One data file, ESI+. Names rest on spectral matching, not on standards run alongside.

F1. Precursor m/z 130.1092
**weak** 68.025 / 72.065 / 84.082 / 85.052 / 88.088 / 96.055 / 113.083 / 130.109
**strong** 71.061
Likely formula C4H11N5 ([M+H]+, ion C4H12N5+). Class: Organonitrogen compounds. Observed at 15 s.
Assigned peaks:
71.061 C3H7N2+
88.088 C3H10N3+
113.083 C4H9N4+
130.109 precursor

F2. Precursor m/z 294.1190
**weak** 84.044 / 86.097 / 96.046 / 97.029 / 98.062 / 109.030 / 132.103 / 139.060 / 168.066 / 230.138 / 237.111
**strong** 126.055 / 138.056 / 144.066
Likely formula C11H19NO8 ([M+H]+, ion C11H20NO8+). Class: Organooxygen compounds. Observed at 21 s.
Assigned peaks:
84.044 C4H6NO+
86.097 C5H12N+
96.046 C5H6NO+
97.029 C5H5O2+
98.062 C5H8NO+
126.055 C6H8NO2+
132.103 C6H14NO2+
138.056 C7H8NO2+
144.066 C6H10NO3+
168.066 C8H10NO3+
Candidates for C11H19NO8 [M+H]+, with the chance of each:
0.49 N-Acetylmuramic Acid, CC(=O)NC1C(O)OC(CO)C(O)C1OC(C)C(=O)O
0.51 not listed

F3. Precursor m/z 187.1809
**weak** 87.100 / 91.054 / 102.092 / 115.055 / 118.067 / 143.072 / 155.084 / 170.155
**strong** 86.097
Likely formula C10H22N2O ([M+H]+, ion C10H23N2O+). Observed at 68 s.
Assigned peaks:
86.097 C5H12N+
91.054 C7H7+
102.092 C5H12NO+
170.155 C10H20NO+

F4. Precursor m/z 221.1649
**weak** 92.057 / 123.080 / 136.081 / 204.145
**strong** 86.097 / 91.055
Likely formula C13H20N2O ([M+H]+, ion C13H21N2O+). Class: Benzene and substituted derivatives. Observed at 114 s.
Assigned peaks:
86.097 C5H12N+
91.055 C7H7+
Candidates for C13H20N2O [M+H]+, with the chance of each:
0.22 N-(5-aminopentyl)-2-phenylacetamide, NCCCCCNC(=O)Cc1ccccc1 (in silico)
0.78 not listed

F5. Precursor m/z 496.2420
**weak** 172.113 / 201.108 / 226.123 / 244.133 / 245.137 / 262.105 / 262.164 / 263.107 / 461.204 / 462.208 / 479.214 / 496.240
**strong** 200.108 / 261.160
Putatively Silodosin (C25H32F3N3O4, [M+H]+): CC(Cc1cc2c(c(C(N)=O)c1)N(CCCO)CC2)NCCOc1ccccc1OCC(F)(F)F. Compound class: Organoheterocyclic compounds > Indoles and derivatives. Observed at 243 s.
Assigned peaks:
461.204 C25H28F3N2O3+
479.214 C25H30F3N2O4+
496.240 precursor

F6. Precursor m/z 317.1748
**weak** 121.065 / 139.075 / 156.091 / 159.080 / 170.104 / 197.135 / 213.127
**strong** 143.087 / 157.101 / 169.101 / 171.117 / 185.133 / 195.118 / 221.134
Composition C19H25O4+; not identified further. Observed at 249 s.
Assigned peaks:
121.065 C8H9O+
139.075 C8H11O2+
143.087 C11H11+
157.101 C12H13+
159.080 C11H11O+
169.101 C13H13+
171.117 C13H15+
185.133 C14H17+
195.118 C15H15+
213.127 C15H17O+
221.134 C17H17+
Candidates, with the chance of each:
0.07 Cc1ccc2c(c1)C=CC(CO)C2CCC1CC(O)CC(=O)O1 as [M+H]+
0.04 CC1C=Cc2cc(CO)ccc2C1CCC(O)CC(O)CC(=O)O as [M+H-H2O]+
0.89 not listed

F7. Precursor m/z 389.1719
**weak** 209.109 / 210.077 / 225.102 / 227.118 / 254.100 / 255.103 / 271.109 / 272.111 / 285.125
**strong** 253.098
Likely formula C20H24N2O6 ([M+H]+, ion C20H25N2O6+). Class: Benzene and substituted derivatives. Observed at 250 s.
Assigned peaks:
209.109 C14H13N2+
210.077 C10H12NO4+
225.102 C14H13N2O+
253.098 C15H13N2O2+
271.109 C15H15N2O3+
Candidates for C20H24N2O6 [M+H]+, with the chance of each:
0.10 Nisoldipine, COC(=O)C1=C(C)NC(C)=C(C(=O)OCC(C)C)C1c1ccccc1[N+](=O)[O-]
0.08 COC(=O)C1=C(C)N(C)C(C)=C(C(=O)OC(C)C)C1c1ccccc1[N+](=O)[O-]
0.82 not listed

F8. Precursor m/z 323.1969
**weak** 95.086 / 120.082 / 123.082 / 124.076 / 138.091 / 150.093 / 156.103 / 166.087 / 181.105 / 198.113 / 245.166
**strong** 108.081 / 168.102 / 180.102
Best ion formula, uncertain: C17H27N2O4+. Observed at 251 s.
Assigned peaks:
95.086 C7H11+
108.081 C7H10N+
120.082 C8H10N+
124.076 C7H10NO+
138.091 C8H12NO+
156.103 C8H14NO2+
166.087 C9H12NO2+
168.102 C9H14NO2+
180.102 C10H14NO2+
245.166 C15H21N2O+

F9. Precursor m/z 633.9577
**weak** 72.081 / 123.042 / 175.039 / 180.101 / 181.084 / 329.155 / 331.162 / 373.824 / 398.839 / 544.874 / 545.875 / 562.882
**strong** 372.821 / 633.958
Unassigned. Observed at 312 s.

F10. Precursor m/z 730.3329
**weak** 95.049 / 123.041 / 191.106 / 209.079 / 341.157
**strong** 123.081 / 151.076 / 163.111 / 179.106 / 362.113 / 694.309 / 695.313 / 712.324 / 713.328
Likely formula C40H47N3O10 ([M+H]+, ion C40H48N3O10+). Class: Macrolactams. Observed at 316 s.
Assigned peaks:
95.049 C6H7O+
151.076 C9H11O2+
179.106 C11H15O2+
191.106 C12H15O2+
362.113 C20H16N3O4+
694.309 C40H44N3O8+
712.324 C40H46N3O9+
Candidates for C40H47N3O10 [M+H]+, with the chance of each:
0.13 CC1=CC=CC(C)C(O)C(C)C(O)C(C)C(O)C(C)C(O)C=COC2(C)Oc3c(C)c(O)c4c(O)c(c5c(nc6cc(C)ccn65)c4c3C2=O)NC1=O (in silico)
0.11 COC1C=COC2(C)Oc3cc(O)c4c(O)c(c5c(nc6cc(C)ccn65)c4c3C2=O)NC(=O)C(C)=CC=CC(C)C(O)C(C)C(O)C(C)C(O)C1C
0.07 COC1C=COC2(C)Oc3c(C)c(O)c4c(O)c(c5c(nc6ccccn65)c4c3C2=O)NC(=O)C(C)=CC=CC(C)C(O)C(C)C(O)C(C)C(O)C1C
0.69 not listed

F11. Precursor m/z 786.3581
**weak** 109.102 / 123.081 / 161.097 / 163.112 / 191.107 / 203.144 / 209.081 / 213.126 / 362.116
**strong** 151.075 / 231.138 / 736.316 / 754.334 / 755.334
Likely formula C43H51N3O11 ([M+H]+, ion C43H52N3O11+). Observed at 354 s.
Assigned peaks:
109.102 C8H13+
151.075 C9H11O2+
161.097 C11H13O+
163.112 C11H15O+
191.107 C12H15O2+
203.144 C14H19O+
231.138 C15H19O2+
754.334 C42H48N3O10+
Candidates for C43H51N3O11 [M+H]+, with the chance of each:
0.30 Rifaximin, COC1C=COC2(C)Oc3c(C)c(O)c4c(O)c(c5c(nc6cc(C)ccn65)c4c3C2=O)NC(=O)C(C)=CC=CC(C)C(O)C(C)C(O)C(C)C(OC(C)=O)C1C
0.12 COC1C=COC2(C)Oc3c(C)c(O)c4c(c3C2=O)C(=N)C(Nc2ccccc2)=C(NC(=O)C(C)=CC=CC(C)C(O)C(C)C(O)C(C)C(OC(C)=O)C1C)C4=O
0.06 CCc1ccn2c(c1)nc1c3c4c5cc(O)c3c(O)c(c12)NC(=O)C(C)=CC=CC(C)C(O)C(C)C(O)C(C)C(OC(C)=O)C(C)C(OC)C=COC(C)(O5)C4=O
0.03 COC1C=COC2(C)Oc3c(C)c(O)c4c(O)c(c5c(nc6cc(C)ccn65)c4c3C2=O)NC(=O)C(C)=CC=CC(C)C(O)C(C)C(O)CC(C)(OC(C)=O)C1C
0.49 not listed

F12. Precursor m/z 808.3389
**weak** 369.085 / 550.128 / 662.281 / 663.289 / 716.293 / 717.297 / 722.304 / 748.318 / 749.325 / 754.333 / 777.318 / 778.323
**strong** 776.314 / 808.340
C43H51N3O11, [M+Na]+: Rifaximin or an isomer (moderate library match). COC1C=COC2(C)Oc3c(C)c(O)c4c(O)c(c5c(nc6cc(C)ccn65)c4c3C2=O)NC(=O)C(C)=CC=CC(C)C(O)C(C)C(O)C(C)C(OC(C)=O)C1C. Class: Phenylpropanoids and polyketides > Macrolactams. Observed at 373 s.
Assigned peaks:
662.281 C37H41N3NaO7+
748.318 C41H47N3NaO9+
776.314 C42H47N3NaO10+
808.340 precursor

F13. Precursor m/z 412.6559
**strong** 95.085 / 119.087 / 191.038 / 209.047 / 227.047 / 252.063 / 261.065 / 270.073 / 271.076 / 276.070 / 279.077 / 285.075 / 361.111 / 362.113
No confident match or formula. Observed at 374 s.

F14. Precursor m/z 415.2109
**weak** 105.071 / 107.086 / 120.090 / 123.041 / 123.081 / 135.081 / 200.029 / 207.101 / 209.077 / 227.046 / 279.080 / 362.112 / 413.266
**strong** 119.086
C22H32O6, [M+Na]+: CC(=O)OC1(C)C(OC(=O)C2(C)OC2C)CCC2(C)CC(=O)C(=C(C)C)CC21 or an isomer (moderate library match). Belongs to Prenol lipids. Observed at 376 s.
Assigned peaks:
105.071 C8H9+
107.086 C8H11+
119.086 C9H11+
135.081 C9H11O+

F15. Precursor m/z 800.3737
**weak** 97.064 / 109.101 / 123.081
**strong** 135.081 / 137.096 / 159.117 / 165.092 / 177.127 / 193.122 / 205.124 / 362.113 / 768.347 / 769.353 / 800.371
Likely formula C44H53N3O11 ([M+H]+, ion C44H54N3O11+). Class: Macrolactams. Observed at 384 s.
Assigned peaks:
97.064 C6H9O+
109.101 C8H13+
135.081 C9H11O+
137.096 C9H13O+
159.117 C12H15+
165.092 C10H13O2+
177.127 C12H17O+
193.122 C12H17O2+
205.124 C13H17O2+
362.113 C20H16N3O4+
768.347 C43H50N3O10+
800.371 precursor

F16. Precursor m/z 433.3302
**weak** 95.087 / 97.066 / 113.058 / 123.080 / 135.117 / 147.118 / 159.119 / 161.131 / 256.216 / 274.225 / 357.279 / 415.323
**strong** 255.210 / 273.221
Likely formula C27H44O4 ([M+H]+, ion C27H45O4+). Observed at 450 s.
Assigned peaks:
95.087 C7H11+
97.066 C6H9O+
135.117 C10H15+
147.118 C11H15+
161.131 C12H17+
255.210 C19H27+
273.221 C19H29O+
357.279 C24H37O2+
415.323 C27H43O3+

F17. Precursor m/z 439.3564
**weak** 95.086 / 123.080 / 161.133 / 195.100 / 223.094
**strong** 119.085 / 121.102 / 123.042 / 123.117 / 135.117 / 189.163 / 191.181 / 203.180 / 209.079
Composition C30H47O2+; not identified further. Class: Prenol lipids. Observed at 499 s.
Assigned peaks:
95.086 C7H11+
119.085 C9H11+
121.102 C9H13+
123.117 C9H15+
135.117 C10H15+
161.133 C12H17+
189.163 C14H21+
191.181 C14H23+
203.180 C15H23+
Candidates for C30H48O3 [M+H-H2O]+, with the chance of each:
0.23 Katonic acid, CC1(C(=O)O)CCC2(C)CCC3(C)C(=CCC4C5(C)CCC(O)C(C)(C)C5CCC43C)C2C1
0.10 Oleanolic acid, CC1(C)CCC2(C(=O)O)CCC3(C)C(=CCC4C5(C)CCC(O)C(C)(C)C5CCC43C)C2C1
0.09 Ursolic acid, CC1CCC2(C(=O)O)CCC3(C)C(=CCC4C5(C)CCC(O)C(C)(C)C5CCC43C)C2C1C
0.05 Betulinic Acid, C=C(C)C1CCC2(C(=O)O)CCC3(C)C(CCC4C5(C)CCC(O)C(C)(C)C5CCC43C)C12
0.53 not listed

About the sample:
Source given for the study: Homo sapiens
MS platform: maXis
Extract: ethanol
Method: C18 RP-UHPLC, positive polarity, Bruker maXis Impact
Study: CIAO C18-LC-MS/MS Positive Polarity
